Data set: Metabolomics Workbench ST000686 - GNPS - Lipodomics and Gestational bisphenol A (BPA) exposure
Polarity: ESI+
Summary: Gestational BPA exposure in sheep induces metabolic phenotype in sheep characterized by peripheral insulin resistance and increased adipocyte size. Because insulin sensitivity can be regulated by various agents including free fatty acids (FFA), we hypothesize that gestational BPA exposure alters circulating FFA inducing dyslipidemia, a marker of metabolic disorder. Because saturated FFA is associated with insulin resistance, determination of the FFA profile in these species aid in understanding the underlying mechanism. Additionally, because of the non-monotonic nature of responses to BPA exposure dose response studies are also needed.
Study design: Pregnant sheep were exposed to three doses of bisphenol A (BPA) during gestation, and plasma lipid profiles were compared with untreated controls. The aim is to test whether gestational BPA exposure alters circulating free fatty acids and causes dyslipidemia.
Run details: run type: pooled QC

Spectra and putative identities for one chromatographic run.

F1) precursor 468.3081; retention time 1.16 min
trace (≤ 10 %): [88.078, 88.115, 100.112 [C6H14N+], 104.107 [C5H14NO+], 119.084, 124.998, 133.086, 258.112 [C8H21NO6P+], 283.174, 391.218, 395.102, 427.136, 451.173, 451.363, 466.793]
minor (10–30 %): [184.072 [C5H15NO4P+], 450.295 [C22H45NO6P+ (loss of H2O)]]
dominant (> 70 %): [468.308 [C22H47NO7P+ (precursor)]]
-> LPC 14:0, C22H46NO7P, [M+H]+; lysophosphatidylcholine by its class-specific fragments. Branching and the place of the chain on the backbone are not determined.

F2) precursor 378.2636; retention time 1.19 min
trace (≤ 10 %): [55.056, 83.086 [C6H11+], 88.113, 214.956, 257.967, 274.991, 279.096, 296.253, 297.008, 318.942]
minor (10–30 %): [256.968]
major (30–70 %): [378.264 [C22H36NO4+ (precursor)]]
dominant (> 70 %): [100.112 [C6H14N+]]
-> C22H36NO4+; most likely C22H35NO4 as [M+H]+. No structure assigned. Likely class: Benzene and substituted derivatives. Confidence 0.92.

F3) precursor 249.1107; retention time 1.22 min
trace (≤ 10 %): [77.041, 79.055, 107.087, 143.089, 144.092, 151.073, 159.116, 231.102 [C14H15O3+ (loss of H2O)]]
minor (10–30 %): [105.069 [C8H9+], 249.111 [C14H17O4+ (precursor)]]
dominant (> 70 %): [133.065 [C9H9O+]]
-> Composition C14H17O4+; not identified further. Confidence 1.00.

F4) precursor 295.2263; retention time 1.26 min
trace (≤ 10 %): [55.059, 57.037, 57.074, 79.054 [C6H7+], 81.071 [C6H9+], 83.090, 84.091, 85.065 [C5H9O+], 93.069 [C7H9+], 107.080, 119.087, 121.104, 123.079 [C8H11O+], 128.066, 133.064 [C9H9O+], 133.099, 137.092, 147.117 [C11H15+], 149.023, 149.131, 165.129 [C11H17O+], 204.106, 207.140 [C13H19O2+ (loss of C5H12O)], 221.118, 222.125, 225.147 [C13H21O3+ (loss of C5H10)], 231.212 [C17H27+ (loss of CH2O2 + H2O)], 240.091, 259.203, 278.183]
minor (10–30 %): [105.071 [C8H9+], 162.100, 263.199 [C17H27O2+ (loss of CH4O)], 277.215 [C18H29O2+ (loss of H2O)], 279.160]
dominant (> 70 %): [295.226 [C18H31O3+ (precursor)]]
-> Composition C18H31O3+; not identified further. Confidence 0.98.

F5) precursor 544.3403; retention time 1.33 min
trace (≤ 10 %): [86.098, 125.000 [C2H6O4P+], 258.109, 485.254, 542.593]
minor (10–30 %): [104.108 [C5H14NO+], 526.328 [C28H49NO6P+ (loss of H2O)]]
major (30–70 %): [184.073 [C5H15NO4P+]]
dominant (> 70 %): [544.339 [C28H51NO7P+ (precursor)]]
-> LPC 20:4, C28H50NO7P, [M+H]+; lysophosphatidylcholine by its class-specific fragments.

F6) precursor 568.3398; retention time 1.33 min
trace (≤ 10 %): [86.098, 104.108 [C5H14NO+], 125.000 [C2H6O4P+], 258.111, 508.250, 509.253, 566.512]
minor (10–30 %): [184.073 [C5H15NO4P+], 550.328 [C30H49NO6P+ (loss of H2O)]]
dominant (> 70 %): [568.338 [C30H51NO7P+ (precursor)]]
-> LPC 22:6, C30H50NO7P, [M+H]+; lysophosphatidylcholine by its class-specific fragments.

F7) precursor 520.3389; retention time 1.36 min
trace (≤ 10 %): [86.098, 125.000 [C2H6O4P+], 166.063, 258.110, 337.274 [C21H37O3+], 443.256, 518.672]
minor (10–30 %): [104.108 [C5H14NO+], 502.330 [C26H49NO6P+ (loss of H2O)]]
major (30–70 %): [184.074 [C5H15NO4P+]]
dominant (> 70 %): [520.340 [C26H51NO7P+ (precursor)]]
-> Lipid: LPC 18:2 (C26H50NO7P, [M+H]+).

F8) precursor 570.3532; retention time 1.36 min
trace (≤ 10 %): [86.098, 104.107 [C5H14NO+], 125.000]
minor (10–30 %): [552.344 [C30H51NO6P+ (loss of H2O)]]
major (30–70 %): [184.073 [C5H15NO4P+]]
dominant (> 70 %): [570.355 [C30H53NO7P+ (precursor)]]
-> LPC 22:5, C30H52NO7P, [M+H]+; lysophosphatidylcholine by its class-specific fragments.

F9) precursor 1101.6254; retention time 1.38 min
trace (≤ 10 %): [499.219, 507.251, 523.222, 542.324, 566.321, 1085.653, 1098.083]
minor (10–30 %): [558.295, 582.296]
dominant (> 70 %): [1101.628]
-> Unassigned.

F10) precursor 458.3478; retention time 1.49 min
trace (≤ 10 %): [71.088, 85.106, 89.060, 133.085, 133.103, 135.085, 147.080, 209.116 [C12H17O3+], 229.197, 247.206 [C17H27O+], 271.154 [C14H23O5+], 291.234, 391.320, 409.291, 423.340]
minor (10–30 %): [121.066 [C8H9O+], 165.092 [C10H13O2+]]
major (30–70 %): [315.181 [C16H27O6+], 441.319 [C25H45O6+ (loss of NH3)]]
dominant (> 70 %): [458.346 [C25H48NO6+ (precursor)]]
-> C25H48NO6+; most likely C25H44O6 as [M+NH4]+. No structure assigned. Likely class: Benzene and substituted derivatives. Confidence 0.98.
Ranked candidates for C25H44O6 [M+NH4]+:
  CCCCCCC(C)(C)c1ccc(OCCOCCOCCOCCOCCO)cc1 (0.50)
  CCCCCCCCCc1ccc(OCCOCCOCCOCCOCCO)cc1 (0.06)
  CCC(C)CCC(CC)c1ccc(OCCOCCOCCOCCOCCO)cc1 (0.04)
  CCCCCC(C)(CC)c1ccc(OCCOCCOCCOCCOCCO)cc1 (0.04)
  not listed (0.36)

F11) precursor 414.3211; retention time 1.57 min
trace (≤ 10 %): [71.086, 85.028, 85.102 [C6H13+], 88.115, 100.117, 127.149 [C9H19+], 133.064 [C9H9O+], 133.087, 133.097, 135.079, 168.103, 175.111, 177.111, 209.117 [C12H17O3+], 279.121, 291.227, 311.194, 354.252]
minor (10–30 %): [88.077, 119.086 [C9H11+], 121.064 [C8H9O+], 165.089, 293.176, 312.190, 354.205]
dominant (> 70 %): [271.154 [C14H23O5+], 294.182, 397.294 [C23H41O5+ (loss of NH3)], 414.322 [C23H44NO5+ (precursor)]]
-> C23H44NO5+; most likely C23H40O5 as [M+NH4]+. No structure assigned. Confidence 0.97.
Ranked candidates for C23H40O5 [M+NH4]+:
  CCCCCCC(C)(C)c1ccc(OCCOCCOCCOCCO)cc1 (0.08)
  nonoxynol 4, CCCCCCCCCc1ccc(OCCOCCOCCOCCO)cc1 (0.06)
  not listed (0.86)

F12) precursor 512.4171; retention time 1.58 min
trace (≤ 10 %): [89.061 [C4H9O2+], 177.112 [C8H17O4+], 184.073, 221.138 [C10H21O5+], 239.149, 283.175 [C12H27O7+]]
minor (10–30 %): [133.086 [C6H13O3+], 495.388 [C26H55O8+ (loss of NH3)]]
major (30–70 %): [327.202 [C14H31O8+]]
dominant (> 70 %): [512.415 [C26H58NO8+ (precursor)]]
-> C26H58NO8+; most likely C26H54O8 as [M+NH4]+. No structure assigned. Likely class: Organooxygen compounds. Confidence 0.97.
Ranked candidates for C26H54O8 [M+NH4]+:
  Dodecylheptaglycol, CCCCCCCCCCCCOCCOCCOCCOCCOCCOCCOCCO (0.18)
  CCCCCCCCCCC(C)OCCOCCOCCOCCOCCOCCOCCO (in silico) (0.07)
  CCCCCCCC(CCCC)OCCOCCOCCOCCOCCOCCOCCO (0.06)
  not listed (0.69)

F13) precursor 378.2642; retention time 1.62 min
trace (≤ 10 %): [55.058, 160.118, 256.963, 257.968, 318.183, 361.229, 361.289]
minor (10–30 %): [83.088, 378.261 [C22H36NO4+ (precursor)]]
dominant (> 70 %): [100.112 [C6H14N+]]
-> C22H36NO4+; most likely C22H35NO4 as [M+H]+. No structure assigned. Likely class: Benzene and substituted derivatives. Confidence 0.93.

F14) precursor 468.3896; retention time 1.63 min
trace (≤ 10 %): [195.122, 239.149]
minor (10–30 %): [89.060, 133.086, 177.112, 451.364 [C24H51O7+ (loss of NH3)]]
dominant (> 70 %): [283.176 [C12H27O7+], 468.390 [C24H54NO7+ (precursor)]]
-> C24H54NO7+; most likely C24H50O7 as [M+NH4]+. No structure assigned. Likely class: Organooxygen compounds. Confidence 0.98.
Ranked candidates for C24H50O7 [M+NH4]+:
  Hexaethylene glycol monododecyl ether, CCCCCCCCCCCCOCCOCCOCCOCCOCCOCCO (0.45)
  CCCCCCCCCCC(C)OCCOCCOCCOCCOCCOCCO (in silico) (0.04)
  CCCCCCCC(CCCC)OCCOCCOCCOCCOCCOCCO (0.03)
  not listed (0.48)

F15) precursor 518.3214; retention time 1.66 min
trace (≤ 10 %): [86.097 [C5H12N+], 146.982 [C2H5NaO4P+], 415.223]
minor (10–30 %): [104.108 [C5H14NO+], 313.274 [C19H37O3+]]
dominant (> 70 %): [459.249 [C21H41NaO7P+ (loss of C3H9N)], 518.322 [C24H50NNaO7P+ (precursor)]]
-> [M+Na]+ of LPC 16:0, C24H50NO7P; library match, given at the level the spectrum supports. Belongs to lysophosphatidylcholine.

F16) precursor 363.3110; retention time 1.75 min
trace (≤ 10 %): [149.022, 151.095 [C6H15O4+], 177.114, 203.094, 242.983, 251.044, 281.179, 285.170, 303.170, 303.227, 328.217]
minor (10–30 %): [89.061, 133.086]
major (30–70 %): [363.311 [C20H43O5+ (precursor)]]
dominant (> 70 %): [195.123 [C8H19O5+]]
-> [M+H]+ of C20H42O5. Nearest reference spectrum 3,6,9,12-Tetraoxatetracosan-1-ol, CCCCCCCCCCCCOCCOCCOCCOCCO; the fit is partial, so an isomer is as likely. Chain isomers are possible.

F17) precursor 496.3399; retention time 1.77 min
trace (≤ 10 %): [86.098 [C5H12N+], 125.000 [C2H6O4P+], 166.062, 258.110, 313.274 [C19H37O3+], 419.256, 494.747]
minor (10–30 %): [104.108 [C5H14NO+]]
major (30–70 %): [478.329 [C24H49NO6P+ (loss of H2O)]]
dominant (> 70 %): [184.073 [C5H15NO4P+], 496.339 [C24H51NO7P+ (precursor)]]
-> [M+H]+ of LPC 16:0, C24H50NO7P (rule-based lipid annotation).

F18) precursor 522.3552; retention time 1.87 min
trace (≤ 10 %): [86.098 [C5H12N+], 125.000 [C2H6O4P+], 166.063, 258.110, 339.291 [C21H39O3+], 445.273 [C23H42O6P+ (loss of C3H11NO)], 520.677]
minor (10–30 %): [104.108 [C5H14NO+]]
major (30–70 %): [504.347 [C26H51NO6P+ (loss of H2O)]]
dominant (> 70 %): [184.074 [C5H15NO4P+], 522.356 [C26H53NO7P+ (precursor)]]
-> Fragments are those of a lysophosphatidylcholine. Mass fits LPC 18:1, C26H52NO7P, as [M+H]+. The chain is known only by its carbons and double bonds.
